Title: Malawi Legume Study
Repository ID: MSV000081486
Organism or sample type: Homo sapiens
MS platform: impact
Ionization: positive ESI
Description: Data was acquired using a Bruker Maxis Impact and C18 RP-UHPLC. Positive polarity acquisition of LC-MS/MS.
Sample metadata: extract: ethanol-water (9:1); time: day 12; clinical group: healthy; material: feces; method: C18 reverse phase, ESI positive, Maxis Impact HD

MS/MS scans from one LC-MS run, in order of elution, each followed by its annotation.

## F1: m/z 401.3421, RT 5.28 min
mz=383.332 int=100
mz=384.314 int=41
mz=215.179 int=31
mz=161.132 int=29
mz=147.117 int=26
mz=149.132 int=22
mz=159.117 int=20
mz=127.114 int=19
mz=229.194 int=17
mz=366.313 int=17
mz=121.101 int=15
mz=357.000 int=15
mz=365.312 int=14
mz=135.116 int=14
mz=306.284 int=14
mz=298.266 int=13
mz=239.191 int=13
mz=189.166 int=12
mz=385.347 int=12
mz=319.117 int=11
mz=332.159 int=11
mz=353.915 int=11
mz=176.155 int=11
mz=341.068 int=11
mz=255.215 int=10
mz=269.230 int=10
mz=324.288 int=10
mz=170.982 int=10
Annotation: The ion is C27H45O2+. Class: Steroids and steroid derivatives. Confidence 0.98.
Peak formulas, by exact mass: 383.332: C27H43O+ (H2O lost); 229.194: C17H25+; 215.179: C16H23+; 161.132: C12H17+; 159.117: C12H15+; 149.132: C11H17+; 147.117: C11H15+; 135.116: C10H15+; 121.101: C9H13+

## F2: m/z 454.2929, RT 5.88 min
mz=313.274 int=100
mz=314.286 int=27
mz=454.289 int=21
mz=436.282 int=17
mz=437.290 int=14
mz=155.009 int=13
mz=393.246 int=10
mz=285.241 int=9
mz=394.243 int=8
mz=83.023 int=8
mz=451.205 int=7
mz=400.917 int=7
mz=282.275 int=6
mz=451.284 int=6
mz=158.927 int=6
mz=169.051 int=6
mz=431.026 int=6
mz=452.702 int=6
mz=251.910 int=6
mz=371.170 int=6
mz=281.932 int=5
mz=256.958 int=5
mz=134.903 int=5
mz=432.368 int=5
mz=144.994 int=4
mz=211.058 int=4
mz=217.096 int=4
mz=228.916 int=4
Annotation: LPE 16:0, C21H44NO7P, [M+H]+; lysophosphatidylethanolamine by its class-specific fragments.
Peak formulas, by exact mass: 454.289: precursor; 436.282: C21H43NO6P+ (H2O lost); 313.274: C19H37O3+; 285.241: C17H33O3+; 169.051: C8H9O4+

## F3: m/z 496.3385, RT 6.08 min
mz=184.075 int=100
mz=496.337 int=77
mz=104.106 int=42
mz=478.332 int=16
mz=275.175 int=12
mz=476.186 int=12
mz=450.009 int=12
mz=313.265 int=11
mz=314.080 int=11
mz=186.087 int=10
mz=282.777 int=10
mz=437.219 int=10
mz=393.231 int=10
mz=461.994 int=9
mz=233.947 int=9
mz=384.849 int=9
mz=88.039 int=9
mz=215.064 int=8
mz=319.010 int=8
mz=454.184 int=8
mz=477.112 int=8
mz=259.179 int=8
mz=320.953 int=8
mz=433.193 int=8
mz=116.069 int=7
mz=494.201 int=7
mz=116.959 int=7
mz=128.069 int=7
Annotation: LPC 16:0, C24H50NO7P, [M+H]+; lysophosphatidylcholine by its class-specific fragments.
Peak formulas, by exact mass: 496.337: precursor; 478.332: C24H49NO6P+ (H2O lost); 275.175: C14H28O3P+; 184.075: C12H10NO+; 128.069: C6H10NO2+; 104.106: C5H14NO+; 88.039: C3H6NO2+

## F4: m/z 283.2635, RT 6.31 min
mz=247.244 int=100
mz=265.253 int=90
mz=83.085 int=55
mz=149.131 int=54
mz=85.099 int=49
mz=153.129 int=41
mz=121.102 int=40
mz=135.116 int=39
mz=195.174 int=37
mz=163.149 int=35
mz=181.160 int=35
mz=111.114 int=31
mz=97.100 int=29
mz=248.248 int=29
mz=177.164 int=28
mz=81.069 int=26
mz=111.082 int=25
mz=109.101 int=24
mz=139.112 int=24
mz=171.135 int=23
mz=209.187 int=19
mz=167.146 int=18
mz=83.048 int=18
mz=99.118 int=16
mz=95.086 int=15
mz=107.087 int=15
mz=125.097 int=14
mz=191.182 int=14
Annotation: The ion is C18H35O2+. Confidence 1.00.
Peak formulas, by exact mass: 265.253: C18H33O+ (H2O lost); 247.244: C18H31+ (2 H2O lost); 195.174: C13H23O+ (C5H12O lost); 181.160: C12H21O+; 139.112: C9H15O+; 135.116: C10H15+; 125.097: C8H13O+; 121.102: C9H13+; 109.101: C8H13+; 107.087: C8H11+; 99.118: C7H15+; 95.086: C7H11+; 83.085: C6H11+; 83.048: C5H7O+; 81.069: C6H9+

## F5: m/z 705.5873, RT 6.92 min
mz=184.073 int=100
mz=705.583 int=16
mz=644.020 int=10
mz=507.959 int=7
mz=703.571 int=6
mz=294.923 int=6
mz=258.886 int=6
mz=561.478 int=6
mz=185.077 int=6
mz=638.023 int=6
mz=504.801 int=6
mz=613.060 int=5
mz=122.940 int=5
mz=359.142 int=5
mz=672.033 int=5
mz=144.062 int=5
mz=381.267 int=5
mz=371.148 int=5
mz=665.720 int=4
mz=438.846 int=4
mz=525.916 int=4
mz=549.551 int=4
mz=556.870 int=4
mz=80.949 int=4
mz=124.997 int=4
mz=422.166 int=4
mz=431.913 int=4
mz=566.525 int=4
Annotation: [M+H]+ of SM 34:0;O2, C39H81N2O6P (rule-based lipid annotation).
Peak formulas, by exact mass: 705.583: precursor; 184.073: C5H15NO4P+; 124.997: C4HN2O3+

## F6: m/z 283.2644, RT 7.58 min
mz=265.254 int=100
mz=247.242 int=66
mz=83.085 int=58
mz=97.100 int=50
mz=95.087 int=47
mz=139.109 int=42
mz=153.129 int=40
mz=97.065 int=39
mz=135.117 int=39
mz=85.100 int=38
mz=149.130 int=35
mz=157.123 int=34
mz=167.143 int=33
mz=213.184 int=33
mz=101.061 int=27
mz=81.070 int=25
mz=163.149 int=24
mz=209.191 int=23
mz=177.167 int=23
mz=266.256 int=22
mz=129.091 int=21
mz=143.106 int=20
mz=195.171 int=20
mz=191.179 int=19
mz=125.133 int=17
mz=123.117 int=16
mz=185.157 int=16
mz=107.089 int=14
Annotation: The ion is C18H35O2+. Confidence 1.00.
Peak formulas, by exact mass: 265.254: C18H33O+ (H2O lost); 247.242: C18H31+ (2 H2O lost); 213.184: C13H25O2+ (C5H10 lost); 209.191: C14H25O+ (C4H10O lost); 167.143: C11H19O+; 157.123: C9H17O2+; 143.106: C8H15O2+; 135.117: C10H15+; 129.091: C7H13O2+; 125.133: C9H17+; 123.117: C9H15+; 97.100: C7H13+; 97.065: C6H9O+; 95.087: C7H11+; 85.100: C6H13+; 83.085: C6H11+; 81.070: C6H9+

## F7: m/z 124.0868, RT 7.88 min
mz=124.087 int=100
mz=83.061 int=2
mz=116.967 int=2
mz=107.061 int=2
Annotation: The ion is C6H10N3+. Confidence 1.00.
Peak formulas, by exact mass: 124.087: precursor; 107.061: C6H7N2+ (NH3 lost); 83.061: C4H7N2+ (C2H3N lost)

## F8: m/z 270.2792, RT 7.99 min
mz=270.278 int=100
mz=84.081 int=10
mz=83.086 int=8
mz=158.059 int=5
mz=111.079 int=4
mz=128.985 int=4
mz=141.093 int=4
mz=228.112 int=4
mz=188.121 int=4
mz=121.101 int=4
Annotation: The ion is C17H36NO+. Confidence 0.91.
Peak formulas, by exact mass: 270.278: precursor; 121.101: C9H13+; 111.079: C7H11O+; 84.081: C5H10N+; 83.086: C6H11+

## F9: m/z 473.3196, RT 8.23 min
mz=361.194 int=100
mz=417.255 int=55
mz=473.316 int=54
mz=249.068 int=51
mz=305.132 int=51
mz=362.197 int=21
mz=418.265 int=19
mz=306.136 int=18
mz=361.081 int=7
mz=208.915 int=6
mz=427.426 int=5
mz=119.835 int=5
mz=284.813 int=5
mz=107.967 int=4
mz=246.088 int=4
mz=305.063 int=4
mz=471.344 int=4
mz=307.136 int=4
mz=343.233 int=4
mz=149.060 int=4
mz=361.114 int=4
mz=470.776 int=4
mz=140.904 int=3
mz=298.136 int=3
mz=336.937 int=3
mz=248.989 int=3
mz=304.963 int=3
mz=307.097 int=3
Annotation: Ion C29H46O3P+, likely [M+H]+ of C29H45O3P; structure open. Class: Benzene and substituted derivatives. Confidence 0.91.
Peak formulas, by exact mass: 473.316: precursor; 417.255: C25H38O3P+ (C4H8 lost); 361.194: C21H30O3P+; 305.132: C17H22O3P+; 249.068: C13H14O3P+
Possible structures for C29H45O3P [M+H]+ (probability): CC(C)(C)c1ccc(OP(C)(=O)Oc2ccc(C(C)(C)C)cc2C(C)(C)C)c(C(C)(C)C)c1: 0.25; bis(2,4-ditert-butylphenyl) methyl phosphite, COP(Oc1ccc(C(C)(C)C)cc1C(C)(C)C)Oc1ccc(C(C)(C)C)cc1C(C)(C)C: 0.14; Cc1cc(C(C)(C)C)c(OP(O)Oc2ccc(C(C)(C)C)cc2C(C)(C)C)c(C(C)(C)C)c1: 0.11; other: 0.50

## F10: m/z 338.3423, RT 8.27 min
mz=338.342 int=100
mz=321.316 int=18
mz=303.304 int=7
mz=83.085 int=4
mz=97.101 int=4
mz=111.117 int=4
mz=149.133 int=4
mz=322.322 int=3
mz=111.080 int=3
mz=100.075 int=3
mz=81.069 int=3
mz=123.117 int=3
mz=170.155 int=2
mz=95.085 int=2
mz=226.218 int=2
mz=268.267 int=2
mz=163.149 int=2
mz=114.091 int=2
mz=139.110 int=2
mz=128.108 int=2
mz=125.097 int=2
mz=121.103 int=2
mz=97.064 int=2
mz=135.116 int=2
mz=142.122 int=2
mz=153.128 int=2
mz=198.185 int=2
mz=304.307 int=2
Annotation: [M+H]+ of FA 22:1 amide, C22H43NO; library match, given at the level the spectrum supports. Class: fatty acid amide.
Peak formulas, by exact mass: 338.342: precursor; 321.316: C22H41O+ (NH3 lost); 303.304: C22H39+ (H2O + NH3 lost); 226.218: C14H28NO+; 198.185: C12H24NO+; 170.155: C10H20NO+; 163.149: C12H19+; 153.128: C10H17O+; 149.133: C11H17+; 142.122: C8H16NO+; 135.116: C10H15+; 128.108: C7H14NO+; 125.097: C8H13O+; 123.117: C9H15+; 114.091: C6H12NO+; 111.117: C8H15+; 111.080: C7H11O+; 100.075: C5H10NO+; 97.101: C7H13+; 95.085: C7H11+; 83.085: C6H11+; 81.069: C6H9+

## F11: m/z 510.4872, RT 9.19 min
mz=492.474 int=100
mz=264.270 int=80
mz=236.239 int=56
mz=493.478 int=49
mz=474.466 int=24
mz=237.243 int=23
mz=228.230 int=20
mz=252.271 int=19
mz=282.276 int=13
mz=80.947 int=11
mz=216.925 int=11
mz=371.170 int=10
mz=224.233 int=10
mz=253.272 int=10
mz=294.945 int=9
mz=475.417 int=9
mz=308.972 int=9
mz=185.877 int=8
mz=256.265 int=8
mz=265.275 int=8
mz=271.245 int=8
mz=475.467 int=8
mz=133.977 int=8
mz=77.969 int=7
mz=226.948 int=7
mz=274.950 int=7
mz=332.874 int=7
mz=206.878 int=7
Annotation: ceramide; Cer 32:1;O2; C32H63NO3; [M+H]+.
Peak formulas, by exact mass: 474.466: C32H60NO+ (2 H2O lost); 264.270: C18H34N+; 256.265: C16H34NO+

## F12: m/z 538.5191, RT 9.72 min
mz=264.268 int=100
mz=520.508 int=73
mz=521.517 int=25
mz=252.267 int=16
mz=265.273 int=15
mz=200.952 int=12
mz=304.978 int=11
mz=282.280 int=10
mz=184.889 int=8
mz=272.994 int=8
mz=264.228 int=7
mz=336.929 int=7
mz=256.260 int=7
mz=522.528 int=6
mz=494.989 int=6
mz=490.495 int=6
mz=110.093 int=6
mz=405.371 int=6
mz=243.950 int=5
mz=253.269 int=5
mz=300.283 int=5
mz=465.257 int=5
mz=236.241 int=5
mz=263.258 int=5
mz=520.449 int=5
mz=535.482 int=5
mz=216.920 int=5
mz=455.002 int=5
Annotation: ceramide; Cer 18:1;O2/16:0; C34H67NO3; [M+H]+.
Peak formulas, by exact mass: 520.508: C34H66NO2+ (H2O lost); 490.495: C33H64NO+ (CH4O2 lost); 282.280: C18H36NO+; 264.268: C18H34N+; 252.267: C17H34N+

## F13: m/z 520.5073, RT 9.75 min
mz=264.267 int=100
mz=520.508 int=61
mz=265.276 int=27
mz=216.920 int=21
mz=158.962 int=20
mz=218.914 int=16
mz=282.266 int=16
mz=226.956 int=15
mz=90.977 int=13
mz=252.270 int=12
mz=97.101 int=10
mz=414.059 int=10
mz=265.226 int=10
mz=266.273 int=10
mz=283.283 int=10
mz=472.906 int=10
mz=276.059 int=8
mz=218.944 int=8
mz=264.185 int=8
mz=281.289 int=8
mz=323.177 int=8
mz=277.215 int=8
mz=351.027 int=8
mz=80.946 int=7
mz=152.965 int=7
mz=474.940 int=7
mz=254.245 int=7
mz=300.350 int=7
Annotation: Ion formula probably C34H66NO2+. Confidence 0.74.
Peak formulas, by exact mass: 520.508: precursor; 277.215: C18H29O2+; 264.267: C18H34N+; 252.270: C17H34N+; 97.101: C7H13+
